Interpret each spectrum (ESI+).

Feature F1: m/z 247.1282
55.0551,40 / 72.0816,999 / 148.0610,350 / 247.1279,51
Level 2: Val-Glu | C10H18N2O5 | [M+H]+ | CC(C)C(N)C(=O)NC(CCC(=O)O)C(=O)O. Compound class: Organic acids and derivatives / Carboxylic acids and derivatives. RT 1.7 min. Energy setting: 30.
Annotated peaks: 247.1279: C10H19N2O5+ (precursor); 148.0610: C5H10NO4+ from *NC(CCC(=O)O)C(=O)O; 72.0816: C4H10N+ valine immonium; 55.0551: C4H7+

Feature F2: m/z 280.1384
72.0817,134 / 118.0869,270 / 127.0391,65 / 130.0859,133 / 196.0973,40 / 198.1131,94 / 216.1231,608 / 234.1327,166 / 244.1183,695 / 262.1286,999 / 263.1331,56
Level 3: related to the [M+H]+ ion of a known compound, CC(C)CC(NC(C=O)C(O)C(O)C(O)CO)C(=O)O, with -CH2 (-14.0157 Da). Formula C11H21NO7, [M+H]+. Reads as one CH2 fewer (demethylated form or lower homolog). The scaffold is a hypothesis. RT 1.7 min. Energy setting: 30.
Annotated peaks: 262.1286: C11H20NO6+ (H2O lost); 244.1183: C11H18NO5+ (2 H2O lost); 216.1231: C10H18NO4+ (CH2O2 + H2O lost); 198.1131: C10H16NO3+ (CH6O4 lost); 196.0973: C10H14NO3+ (CH8O4 lost); 127.0391: C6H7O3+; 118.0869: C5H12NO2+; 72.0817: C4H10N+

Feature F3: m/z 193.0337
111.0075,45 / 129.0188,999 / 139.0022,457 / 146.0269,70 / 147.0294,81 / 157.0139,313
Level 2: Citric acid | C6H8O7 | [M+H]+ | O=C(O)CC(O)(CC(=O)O)C(=O)O. RT 1.8 min. Energy setting: 30.
Annotated peaks: 157.0139: C6H5O5+ (2 H2O lost); 147.0294: C5H7O5+ (CH2O2 lost); 129.0188: C5H5O4+ (CH2O2 + H2O lost); 111.0075: C5H3O3+ (CH6O4 lost)

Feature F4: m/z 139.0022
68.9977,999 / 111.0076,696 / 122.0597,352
Composition C6H3O4+; not identified further. (p = 0.99). RT 1.8 min. Energy setting: 30.
Annotated peaks: 111.0076: C5H3O3+ (CO lost); 68.9977: C3HO2+ (C3H2O2 lost)

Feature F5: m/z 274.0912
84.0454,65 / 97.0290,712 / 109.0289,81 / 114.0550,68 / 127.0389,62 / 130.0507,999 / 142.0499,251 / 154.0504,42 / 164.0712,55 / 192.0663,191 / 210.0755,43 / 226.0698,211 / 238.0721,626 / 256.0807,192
Composition C11H16NO7+; not identified further. Likely class: Carboxylic acids and derivatives. (p = 0.99). RT 1.8 min. Energy setting: 30.
Candidates for C11H17NO8 [M+H-H2O]+, with the chance of each: N-Fructosyl pyroglutamate, O=C(O)C1CCC(=O)N1CC1(O)OC(CO)C(O)C1O 12%; O=C(O)C1CCC(=O)N1CC1(O)OCC(O)C(O)C1O 7%; O=C(CN1C(=O)CCC1C(=O)O)C(O)C(O)C(O)CO 4%; not listed 77%
Annotated peaks: 238.0721: C11H12NO5+ (2 H2O lost); 192.0663: C10H10NO3+ (CH6O4 lost); 164.0712: C9H10NO2+; 154.0504: C7H8NO3+; 142.0499: C6H8NO3+; 130.0507: C5H8NO3+; 127.0389: C6H7O3+; 114.0550: C5H8NO2+; 109.0289: C6H5O2+; 97.0290: C5H5O2+; 84.0454: C4H6NO+

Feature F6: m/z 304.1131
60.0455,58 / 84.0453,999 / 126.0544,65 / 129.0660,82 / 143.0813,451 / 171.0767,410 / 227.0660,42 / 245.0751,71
Likely formula C11H17N3O7 ([M+H]+, ion C11H18N3O7+). Likely class: Carboxylic acids and derivatives. (p = 0.99). RT 1.8 min. Energy setting: 30.
Candidates for C11H17N3O7 [M+H]+, with the chance of each: CC(=O)NC(CCC(N)=O)C(=O)NC(CC(=O)O)C(=O)O (in silico) 16%; CC(=O)NC(=O)CCC(N)C(=O)NC(CC(=O)O)C(=O)O (in silico) 5%; not listed 79%
Annotated peaks: 227.0660: C9H11N2O5+ (C2H7NO2 lost); 171.0767: C7H11N2O3+; 143.0813: C6H11N2O2+; 129.0660: C5H9N2O2+; 126.0544: C6H8NO2+; 84.0453: C4H6NO+; 60.0455: C2H6NO+

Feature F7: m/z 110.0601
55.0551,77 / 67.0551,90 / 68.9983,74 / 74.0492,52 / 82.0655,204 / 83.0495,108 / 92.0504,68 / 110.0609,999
Composition C6H8NO+; not identified further. (p = 0.97). RT 1.9 min. Energy setting: 30.
Annotated peaks: 110.0609: C6H8NO+ (precursor); 92.0504: C6H6N+ (H2O lost); 83.0495: C5H7O+ (HCN lost); 82.0655: C5H8N+ (CO lost); 67.0551: C5H7+ (HNCO lost); 55.0551: C4H7+ (C2HNO lost)

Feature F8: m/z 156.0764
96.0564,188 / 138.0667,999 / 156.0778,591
Likely formula C6H9N3O2 ([M+H]+, ion C6H10N3O2+). (p = 0.99). RT 1.9 min. Energy setting: 30.
Candidates for C6H9N3O2 [M+H]+, with the chance of each: 3-(2-amino-1H-imidazol-5-yl)propanoic acid, Nc1ncc(CCC(=O)O)[nH]1 23%; not listed 77%
Annotated peaks: 156.0778: C6H10N3O2+ (precursor); 138.0667: C6H8N3O+ (H2O lost); 96.0564: C4H6N3+ (C2H4O2 lost)

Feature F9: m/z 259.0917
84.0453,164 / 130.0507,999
Composition C10H15N2O6+; not identified further. Likely class: Carboxylic acids and derivatives. (p = 1.00). RT 1.9 min. Energy setting: 30.
Annotated peaks: 130.0507: C5H8NO3+; 84.0453: C4H6NO+

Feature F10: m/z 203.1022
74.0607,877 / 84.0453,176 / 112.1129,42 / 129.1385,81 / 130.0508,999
Composition C8H15N2O4+; not identified further. Likely class: Carboxylic acids and derivatives. (p = 0.99). RT 1.9 min. Energy setting: 30.
Annotated peaks: 130.0508: C5H8NO3+ (C3H7NO lost); 112.1129: C7H14N+ (CHNO4 lost); 84.0453: C4H6NO+; 74.0607: C3H8NO+

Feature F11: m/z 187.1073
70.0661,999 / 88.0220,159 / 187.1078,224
Likely formula C8H14N2O3 ([M+H]+, ion C8H15N2O3+). Likely class: Carboxylic acids and derivatives. (p = 0.95). RT 1.9 min. Energy setting: 30.
Candidates for C8H14N2O3 [M+H]+, with the chance of each: H-pro-ala-oh, CC(NC(=O)C1CCCN1)C(=O)O 41%; not listed 59%
Annotated peaks: 187.1078: C8H15N2O3+ (precursor); 70.0661: C4H8N+

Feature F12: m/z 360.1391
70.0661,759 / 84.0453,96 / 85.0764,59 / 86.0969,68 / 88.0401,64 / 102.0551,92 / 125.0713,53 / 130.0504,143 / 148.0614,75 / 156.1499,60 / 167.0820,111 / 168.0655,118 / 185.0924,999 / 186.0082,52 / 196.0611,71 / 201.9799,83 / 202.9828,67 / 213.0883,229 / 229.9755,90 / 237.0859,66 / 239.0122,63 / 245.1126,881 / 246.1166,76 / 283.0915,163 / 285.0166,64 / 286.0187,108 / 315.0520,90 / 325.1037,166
Likely formula C14H21N3O8 ([M+H]+, ion C14H22N3O8+). (p = 0.97). RT 1.9 min. Energy setting: 30.
Candidates for C14H21N3O8 [M+H]+, with the chance of each: Asp-Pro-Glu, NC(CC(=O)O)C(=O)N1CCCC1C(=O)NC(CCC(=O)O)C(=O)O 51%; not listed 49%
Annotated peaks: 325.1037: C14H17N2O7+ (H2O + NH3 lost); 213.0883: C9H13N2O4+; 196.0611: C9H10NO4+; 185.0924: C8H13N2O3+; 168.0655: C8H10NO3+; 167.0820: C8H11N2O2+; 156.1499: C8H18N3+; 148.0614: C5H10NO4+; 130.0504: C5H8NO3+; 125.0713: C6H9N2O+; 102.0551: C4H8NO2+; 88.0401: C3H6NO2+; 86.0969: C5H12N+; 85.0764: C4H9N2+; 84.0453: C4H6NO+; 70.0661: C4H8N+

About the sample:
Organism: Homo sapiens
Mass spectrometer: Agilent 6545 QTOF
Extract: 80% methanol
Strain: MDA-MB-231
Material: breast cancer cells
Genotype: control (empty vector)
Sample: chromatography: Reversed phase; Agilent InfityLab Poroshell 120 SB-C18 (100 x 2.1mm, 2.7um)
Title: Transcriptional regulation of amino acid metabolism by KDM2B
